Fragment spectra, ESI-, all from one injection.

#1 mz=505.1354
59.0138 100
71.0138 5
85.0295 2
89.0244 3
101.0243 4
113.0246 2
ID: Ion formula probably C24H25O12-. Energy setting: 27.5.
Fragment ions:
- 71.0138 C3H3O2-
- 59.0138 C2H3O2-

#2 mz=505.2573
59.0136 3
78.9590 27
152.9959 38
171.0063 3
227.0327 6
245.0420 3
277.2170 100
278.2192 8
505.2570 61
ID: Fragments are those of a lysophosphatidylglycerol. Mass fits LPG 18:3, C24H43O9P, as [M-H]-. Energy setting: 27.5.
Fragment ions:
- 505.2570 precursor
- 277.2170 C18H29O2-
- 227.0327 C6H12O7P-
- 152.9959 C3H6O5P-
- 78.9590 O3P-

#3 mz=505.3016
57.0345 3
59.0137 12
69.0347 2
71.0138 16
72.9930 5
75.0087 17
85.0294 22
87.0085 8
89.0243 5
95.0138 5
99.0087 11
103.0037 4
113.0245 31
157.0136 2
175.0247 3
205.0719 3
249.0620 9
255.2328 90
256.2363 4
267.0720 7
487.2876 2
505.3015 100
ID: Ion C25H45O10-, likely [M-H]- of C25H46O10; structure open. Class: Fatty Acyls. Energy setting: 27.5.
Fragment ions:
- 505.3015 precursor
- 267.0720 C9H15O9-
- 255.2328 C16H31O2-
- 249.0620 C9H13O8-
- 113.0245 C5H5O3-
- 103.0037 C3H3O4-
- 99.0087 C4H3O3-
- 95.0138 C5H3O2-
- 89.0243 C3H5O3-
- 87.0085 C3H3O3-
- 85.0294 C4H5O2-
- 75.0087 C2H3O3-
- 72.9930 C2HO3-
- 71.0138 C3H3O2-
- 59.0137 C2H3O2-
Possible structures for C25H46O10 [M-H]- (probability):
- CCCCCCCCCCCCCCCC(=O)OCC(O)COC1OC(C(=O)O)C(O)C(O)C1O (in silico), p=0.09
- CCCCCCCCCCCCCCCC(=O)OCC(CO)OC1OC(C(=O)O)C(O)C(O)C1O (in silico), p=0.05
- not listed, p=0.86

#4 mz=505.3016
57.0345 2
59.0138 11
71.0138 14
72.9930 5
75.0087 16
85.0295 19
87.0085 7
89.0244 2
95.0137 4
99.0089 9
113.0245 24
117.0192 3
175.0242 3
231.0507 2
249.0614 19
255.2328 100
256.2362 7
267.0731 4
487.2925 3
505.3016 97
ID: Ion C25H45O10-, likely [M-H]- of C25H46O10; structure open. Class: Fatty Acyls. Energy setting: 27.5.
Fragment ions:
- 505.3016 precursor
- 267.0731 C9H15O9-
- 255.2328 C16H31O2-
- 249.0614 C9H13O8-
- 113.0245 C5H5O3-
- 99.0089 C4H3O3-
- 95.0137 C5H3O2-
- 87.0085 C3H3O3-
- 85.0295 C4H5O2-
- 75.0087 C2H3O3-
- 72.9930 C2HO3-
- 71.0138 C3H3O2-
- 59.0138 C2H3O2-
Possible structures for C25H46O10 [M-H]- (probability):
- CCCCCCCCCCCCCCCC(=O)OCC(O)COC1OC(C(=O)O)C(O)C(O)C1O (in silico), p=0.09
- CCCCCCCCCCCCCCCC(=O)OCC(CO)OC1OC(C(=O)O)C(O)C(O)C1O (in silico), p=0.05
- not listed, p=0.86

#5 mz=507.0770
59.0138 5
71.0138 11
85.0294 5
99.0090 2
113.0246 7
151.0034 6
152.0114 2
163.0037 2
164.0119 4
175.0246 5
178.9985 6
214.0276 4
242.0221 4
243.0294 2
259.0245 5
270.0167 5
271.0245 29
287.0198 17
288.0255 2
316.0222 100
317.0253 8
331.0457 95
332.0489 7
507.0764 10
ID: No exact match. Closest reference: a known compound, COc1cc(-c2oc3cc(OC4OC(C(=O)O)C(O)C(O)C4O)cc(O)c3c(=O)c2OC)ccc1O ([M-H]- 505.0988), shifted by +1.9793 (+O -CH2). That gives C22H20O14 ([M-H]-). Treat the relationship as a lead only. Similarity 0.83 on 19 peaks. Energy setting: 27.5.
Fragment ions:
- 507.0764 precursor
- 331.0457 C16H11O8-
- 316.0222 C15H8O8-•
- 259.0245 C13H7O6-
- 243.0294 C13H7O5-
- 175.0246 C6H7O6-
- 113.0246 C5H5O3-
- 99.0090 C4H3O3-
- 85.0294 C4H5O2-
- 71.0138 C3H3O2-
- 59.0138 C2H3O2-

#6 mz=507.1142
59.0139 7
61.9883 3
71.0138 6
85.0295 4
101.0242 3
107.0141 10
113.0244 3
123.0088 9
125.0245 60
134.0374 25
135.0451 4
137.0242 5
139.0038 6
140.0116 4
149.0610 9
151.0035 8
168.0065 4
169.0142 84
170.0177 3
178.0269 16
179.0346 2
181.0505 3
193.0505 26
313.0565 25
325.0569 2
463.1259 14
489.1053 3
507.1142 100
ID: The ion is C23H23O13-. Energy setting: 27.5.
Fragment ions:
- 507.1142 precursor
- 463.1259 C22H23O11- (CO2 lost)
- 313.0565 C13H13O9-
- 193.0505 C10H9O4-
- 181.0505 C9H9O4-
- 178.0269 C9H6O4-•
- 169.0142 C7H5O5-
- 149.0610 C9H9O2-
- 137.0242 C7H5O3-
- 135.0451 C8H7O2-
- 134.0374 C8H6O2-•
- 125.0245 C6H5O3-
- 85.0295 C4H5O2-
- 71.0138 C3H3O2-
- 59.0139 C2H3O2-

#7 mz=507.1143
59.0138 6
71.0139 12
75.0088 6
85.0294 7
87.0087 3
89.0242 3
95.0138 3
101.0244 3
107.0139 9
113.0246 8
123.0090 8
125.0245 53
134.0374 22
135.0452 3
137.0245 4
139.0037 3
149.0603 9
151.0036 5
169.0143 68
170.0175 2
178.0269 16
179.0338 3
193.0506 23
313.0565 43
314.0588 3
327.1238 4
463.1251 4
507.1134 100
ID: The ion is C23H23O13-. Energy setting: 27.5.
Fragment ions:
- 507.1134 precursor
- 463.1251 C22H23O11- (CO2 lost)
- 327.1238 C19H19O5-
- 313.0565 C13H13O9-
- 193.0506 C10H9O4-
- 178.0269 C9H6O4-•
- 169.0143 C7H5O5-
- 149.0603 C9H9O2-
- 137.0245 C7H5O3-
- 135.0452 C8H7O2-
- 134.0374 C8H6O2-•
- 125.0245 C6H5O3-
- 113.0246 C5H5O3-
- 101.0244 C4H5O3-
- 95.0138 C5H3O2-
- 89.0242 C3H5O3-
- 87.0087 C3H3O3-
- 85.0294 C4H5O2-
- 75.0088 C2H3O3-
- 71.0139 C3H3O2-
- 59.0138 C2H3O2-

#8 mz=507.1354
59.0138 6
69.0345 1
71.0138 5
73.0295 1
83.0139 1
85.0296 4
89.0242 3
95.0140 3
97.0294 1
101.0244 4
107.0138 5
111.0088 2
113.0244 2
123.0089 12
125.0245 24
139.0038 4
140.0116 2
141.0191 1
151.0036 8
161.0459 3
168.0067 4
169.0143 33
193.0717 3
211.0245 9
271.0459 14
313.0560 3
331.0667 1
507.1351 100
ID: The ion is C20H27O15-. Class: Benzene and substituted derivatives. Energy setting: 27.5.
Fragment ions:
- 507.1351 precursor
- 313.0560 C13H13O9-
- 271.0459 C11H11O8-
- 211.0245 C9H7O6-
- 193.0717 C7H13O6-
- 169.0143 C7H5O5-
- 168.0067 C7H4O5-•
- 161.0459 C6H9O5-
- 141.0191 C6H5O4-
- 125.0245 C6H5O3-
- 113.0244 C5H5O3-
- 111.0088 C5H3O3-
- 101.0244 C4H5O3-
- 97.0294 C5H5O2-
- 95.0140 C5H3O2-
- 89.0242 C3H5O3-
- 85.0296 C4H5O2-
- 71.0138 C3H3O2-
- 59.0138 C2H3O2-

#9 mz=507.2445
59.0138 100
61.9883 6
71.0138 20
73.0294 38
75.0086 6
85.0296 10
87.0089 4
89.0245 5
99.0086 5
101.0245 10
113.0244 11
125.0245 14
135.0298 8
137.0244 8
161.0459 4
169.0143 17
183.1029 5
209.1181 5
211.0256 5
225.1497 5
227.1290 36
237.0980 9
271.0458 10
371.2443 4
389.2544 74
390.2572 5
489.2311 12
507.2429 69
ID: Ion formula probably C23H39O12-. Energy setting: 27.5.
Fragment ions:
- 507.2429 precursor
- 389.2544 C20H37O7-
- 371.2443 C20H35O6-
- 271.0458 C11H11O8-
- 237.0980 C9H17O7-
- 227.1290 C12H19O4-
- 225.1497 C13H21O3-
- 211.0256 C9H7O6-
- 209.1181 C12H17O3-
- 183.1029 C10H15O3-
- 169.0143 C7H5O5-
- 161.0459 C6H9O5-
- 137.0244 C7H5O3-
- 135.0298 C4H7O5-
- 125.0245 C6H5O3-
- 113.0244 C5H5O3-
- 101.0245 C4H5O3-
- 99.0086 C4H3O3-
- 89.0245 C3H5O3-
- 87.0089 C3H3O3-
- 85.0296 C4H5O2-
- 75.0086 C2H3O3-
- 73.0294 C3H5O2-
- 71.0138 C3H3O2-
- 59.0138 C2H3O2-

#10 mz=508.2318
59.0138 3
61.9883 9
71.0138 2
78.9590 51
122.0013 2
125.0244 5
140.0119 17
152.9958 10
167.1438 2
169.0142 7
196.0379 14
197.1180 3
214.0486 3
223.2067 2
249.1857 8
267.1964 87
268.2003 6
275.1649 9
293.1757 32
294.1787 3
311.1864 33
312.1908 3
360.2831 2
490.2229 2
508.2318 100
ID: Level 4: C22H40NO10P | [M-H]-. Energy setting: 27.5.
Fragment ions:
- 508.2318 precursor
- 311.1864 C17H27O5-
- 293.1757 C17H25O4-
- 275.1649 C17H23O3-
- 267.1964 C16H27O3-
- 249.1857 C16H25O2-
- 196.0379 C5H11NO5P-
- 169.0142 C7H5O5-
- 152.9958 C3H6O5P-
- 140.0119 C2H7NO4P-
- 125.0244 C6H5O3-
- 78.9590 O3P-

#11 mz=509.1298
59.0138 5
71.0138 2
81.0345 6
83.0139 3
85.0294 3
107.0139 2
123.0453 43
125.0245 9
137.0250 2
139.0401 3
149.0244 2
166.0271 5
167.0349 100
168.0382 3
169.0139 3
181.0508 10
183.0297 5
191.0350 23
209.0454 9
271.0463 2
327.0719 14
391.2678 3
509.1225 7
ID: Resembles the [M+HCOO]- spectrum of Trilobatin (O=C(CCc1ccc(O)cc1)c1c(O)cc(OC2OC(CO)C(O)C(O)C2O)cc1O, m/z 481.1351); the precursor differs by +CO. Ion C23H25O13-, neutral C22H24O11. The link is tentative. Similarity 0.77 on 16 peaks. Energy setting: 27.5.
Fragment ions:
- 209.0454 C10H9O5-
- 191.0350 C10H7O4-
- 181.0508 C9H9O4-
- 167.0349 C8H7O4-
- 149.0244 C8H5O3-
- 139.0401 C7H7O3-
- 137.0250 C7H5O3-
- 125.0245 C6H5O3-
- 123.0453 C7H7O2-
- 83.0139 C4H3O2-
- 81.0345 C5H5O-

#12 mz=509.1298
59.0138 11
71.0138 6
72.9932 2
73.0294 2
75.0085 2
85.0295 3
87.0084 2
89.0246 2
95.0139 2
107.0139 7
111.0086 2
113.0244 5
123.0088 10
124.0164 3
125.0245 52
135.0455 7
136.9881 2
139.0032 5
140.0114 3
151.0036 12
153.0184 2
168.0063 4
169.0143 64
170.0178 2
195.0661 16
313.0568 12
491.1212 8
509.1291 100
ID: Ion C23H25O13-, likely [M-H]- of C23H26O13; structure open. Energy setting: 27.5.
Fragment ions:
- 509.1291 precursor
- 491.1212 C23H23O12- (H2O lost)
- 313.0568 C13H13O9-
- 195.0661 C10H11O4-
- 169.0143 C7H5O5-
- 135.0455 C8H7O2-
- 125.0245 C6H5O3-
- 113.0244 C5H5O3-
- 85.0295 C4H5O2-
- 71.0138 C3H3O2-
- 59.0138 C2H3O2-

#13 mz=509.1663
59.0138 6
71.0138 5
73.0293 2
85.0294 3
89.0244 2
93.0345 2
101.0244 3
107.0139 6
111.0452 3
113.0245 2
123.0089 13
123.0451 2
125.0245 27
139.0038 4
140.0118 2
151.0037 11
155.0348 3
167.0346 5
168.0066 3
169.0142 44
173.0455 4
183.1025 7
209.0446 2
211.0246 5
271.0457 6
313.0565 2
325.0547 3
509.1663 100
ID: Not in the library, but it fragments like Eucalmaidin B (CC(C)(O)C1CC=C(C(=O)OCC2OC(Oc3c(O)cc(C(=O)O)cc3O)C(O)C(O)C2O)CC1) offset by +12.0000 = +C. So [M-H]- of C24H30O12. Treat the relationship as a lead only. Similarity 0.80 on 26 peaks. Energy setting: 27.5.
Fragment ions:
- 509.1663 precursor
- 313.0565 C13H13O9-
- 211.0246 C9H7O6-
- 183.1025 C10H15O3-
- 169.0142 C7H5O5-
- 167.0346 C8H7O4-
- 125.0245 C6H5O3-
- 113.0245 C5H5O3-
- 101.0244 C4H5O3-
- 89.0244 C3H5O3-
- 85.0294 C4H5O2-
- 73.0293 C3H5O2-
- 71.0138 C3H3O2-
- 59.0138 C2H3O2-

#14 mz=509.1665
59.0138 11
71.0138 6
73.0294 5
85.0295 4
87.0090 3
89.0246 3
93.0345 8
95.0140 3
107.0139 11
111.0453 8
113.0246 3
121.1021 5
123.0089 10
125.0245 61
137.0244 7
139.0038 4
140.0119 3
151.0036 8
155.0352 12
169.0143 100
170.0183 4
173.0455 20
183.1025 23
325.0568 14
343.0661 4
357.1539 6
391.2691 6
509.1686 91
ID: Ion C24H29O12-, likely [M-H]- of C24H30O12; structure open. Energy setting: 27.5.
Fragment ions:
- 509.1686 precursor
- 325.0568 C14H13O9-
- 183.1025 C10H15O3-
- 173.0455 C7H9O5-
- 169.0143 C7H5O5-
- 155.0352 C7H7O4-
- 137.0244 C7H5O3-
- 125.0245 C6H5O3-
- 121.1021 C9H13-
- 111.0453 C6H7O2-
- 93.0345 C6H5O-
- 85.0295 C4H5O2-
- 73.0294 C3H5O2-
- 71.0138 C3H3O2-
- 59.0138 C2H3O2-

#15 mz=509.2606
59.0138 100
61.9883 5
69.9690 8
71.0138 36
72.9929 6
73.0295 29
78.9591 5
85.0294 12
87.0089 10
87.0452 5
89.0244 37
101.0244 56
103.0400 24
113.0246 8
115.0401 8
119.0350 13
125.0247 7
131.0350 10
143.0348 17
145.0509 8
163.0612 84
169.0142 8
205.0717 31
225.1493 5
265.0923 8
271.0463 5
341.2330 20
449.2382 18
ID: The ion is C23H41O12-. Class: Fatty Acyls. Energy setting: 27.5.
Fragment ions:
- 341.2330 C19H33O5-
- 271.0463 C11H11O8-
- 225.1493 C13H21O3-
- 205.0717 C8H13O6-
- 169.0142 C7H5O5-
- 163.0612 C6H11O5-
- 145.0509 C6H9O4-
- 143.0348 C6H7O4-
- 131.0350 C5H7O4-
- 125.0247 C6H5O3-
- 119.0350 C4H7O4-
- 115.0401 C5H7O3-
- 113.0246 C5H5O3-
- 103.0400 C4H7O3-
- 101.0244 C4H5O3-
- 89.0244 C3H5O3-
- 87.0452 C4H7O2-
- 87.0089 C3H3O3-
- 85.0294 C4H5O2-
- 73.0295 C3H5O2-
- 72.9929 C2HO3-
- 71.0138 C3H3O2-
- 59.0138 C2H3O2-

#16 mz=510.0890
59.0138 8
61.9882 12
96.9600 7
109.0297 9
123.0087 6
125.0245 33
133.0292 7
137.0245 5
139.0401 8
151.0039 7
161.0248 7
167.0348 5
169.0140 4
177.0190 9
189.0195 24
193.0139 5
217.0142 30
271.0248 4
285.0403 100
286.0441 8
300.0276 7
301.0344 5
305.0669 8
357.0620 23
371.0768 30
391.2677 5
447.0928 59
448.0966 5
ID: Formula only (level 4): ion C21H20NO14-; adduct uncertain. Energy setting: 27.5.
Fragment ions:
- 371.0768 C19H15O8-
- 357.0620 C18H13O8-
- 305.0669 C15H13O7-
- 285.0403 C15H9O6-
- 193.0139 C9H5O5-
- 177.0190 C9H5O4-
- 169.0140 C7H5O5-
- 167.0348 C8H7O4-
- 161.0248 C9H5O3-
- 139.0401 C7H7O3-
- 137.0245 C7H5O3-
- 133.0292 C8H5O2-
- 125.0245 C6H5O3-
- 109.0297 C6H5O2-
- 59.0138 C2H3O2-

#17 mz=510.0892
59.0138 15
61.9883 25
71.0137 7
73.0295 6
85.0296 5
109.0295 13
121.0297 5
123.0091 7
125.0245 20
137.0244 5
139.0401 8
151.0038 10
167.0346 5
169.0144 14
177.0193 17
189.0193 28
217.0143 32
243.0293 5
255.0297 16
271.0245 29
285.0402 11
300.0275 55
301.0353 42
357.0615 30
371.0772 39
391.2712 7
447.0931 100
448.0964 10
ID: Level 4: C21H20NO14-. Energy setting: 27.5.
Fragment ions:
- 371.0772 C19H15O8-
- 357.0615 C18H13O8-
- 301.0353 C15H9O7-
- 300.0275 C15H8O7-•
- 285.0402 C15H9O6-
- 243.0293 C13H7O5-
- 177.0193 C9H5O4-
- 169.0144 C7H5O5-
- 167.0346 C8H7O4-
- 139.0401 C7H7O3-
- 137.0244 C7H5O3-
- 125.0245 C6H5O3-
- 121.0297 C7H5O2-
- 109.0295 C6H5O2-
- 85.0296 C4H5O2-
- 73.0295 C3H5O2-
- 71.0137 C3H3O2-
- 59.0138 C2H3O2-

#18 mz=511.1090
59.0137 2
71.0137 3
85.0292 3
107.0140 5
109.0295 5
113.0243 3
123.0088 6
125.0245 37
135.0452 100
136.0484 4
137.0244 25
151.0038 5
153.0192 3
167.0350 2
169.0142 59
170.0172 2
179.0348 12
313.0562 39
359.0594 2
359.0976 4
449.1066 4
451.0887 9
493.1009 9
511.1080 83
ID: Ion C22H23O14-, likely [M-H]- of C22H24O14; structure open. Energy setting: 27.5.
Fragment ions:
- 511.1080 precursor
- 493.1009 C22H21O13- (H2O lost)
- 451.0887 C20H19O12- (C2H4O2 lost)
- 313.0562 C13H13O9-
- 179.0348 C9H7O4-
- 169.0142 C7H5O5-
- 137.0244 C7H5O3-
- 135.0452 C8H7O2-
- 125.0245 C6H5O3-
- 109.0295 C6H5O2-

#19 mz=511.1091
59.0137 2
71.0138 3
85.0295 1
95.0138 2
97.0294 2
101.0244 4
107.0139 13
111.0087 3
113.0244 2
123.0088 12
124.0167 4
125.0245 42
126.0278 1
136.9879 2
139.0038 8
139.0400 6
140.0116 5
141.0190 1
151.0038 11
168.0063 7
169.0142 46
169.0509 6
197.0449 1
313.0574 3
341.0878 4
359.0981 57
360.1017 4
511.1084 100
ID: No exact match. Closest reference: ginnalin A, O=C(OCC1OCC(OC(=O)c2cc(O)c(O)c(O)c2)C(O)C1O)c1cc(O)c(O)c(O)c1 ([M-H]- 467.0831), shifted by +44.0262 (+C2H4O). Likely C22H24O14, observed as [M-H]-. Treat the relationship as a lead only. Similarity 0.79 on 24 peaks. Energy setting: 27.5.
Fragment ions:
- 511.1084 precursor
- 359.0981 C15H19O10-
- 341.0878 C15H17O9-
- 197.0449 C9H9O5-
- 169.0509 C8H9O4-
- 169.0142 C7H5O5-
- 168.0063 C7H4O5-•
- 141.0190 C6H5O4-
- 139.0400 C7H7O3-
- 125.0245 C6H5O3-
- 113.0244 C5H5O3-
- 111.0087 C5H3O3-
- 101.0244 C4H5O3-
- 97.0294 C5H5O2-
- 95.0138 C5H3O2-
- 85.0295 C4H5O2-
- 71.0138 C3H3O2-
- 59.0137 C2H3O2-

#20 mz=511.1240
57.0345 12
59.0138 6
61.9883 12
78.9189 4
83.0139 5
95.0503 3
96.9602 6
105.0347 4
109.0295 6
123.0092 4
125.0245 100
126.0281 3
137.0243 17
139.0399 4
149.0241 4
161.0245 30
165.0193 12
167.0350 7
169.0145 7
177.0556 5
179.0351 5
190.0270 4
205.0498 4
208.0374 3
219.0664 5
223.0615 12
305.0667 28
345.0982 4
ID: The ion is C26H23O11-. Energy setting: 27.5.
Fragment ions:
- 345.0982 C18H17O7-
- 305.0667 C15H13O7-
- 223.0615 C11H11O5-
- 219.0664 C12H11O4-
- 179.0351 C9H7O4-
- 177.0556 C10H9O3-
- 169.0145 C7H5O5-
- 167.0350 C8H7O4-
- 165.0193 C8H5O4-
- 161.0245 C9H5O3-
- 149.0241 C8H5O3-
- 139.0399 C7H7O3-
- 137.0243 C7H5O3-
- 125.0245 C6H5O3-
- 109.0295 C6H5O2-
- 83.0139 C4H3O2-
- 59.0138 C2H3O2-
- 57.0345 C3H5O-

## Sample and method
Study organism: Calliandra haematocephala
Instrument: Q Exactive
Dataset: Reference metabolome of Calliandra haematocephala, several tissues, redundant spectra removed
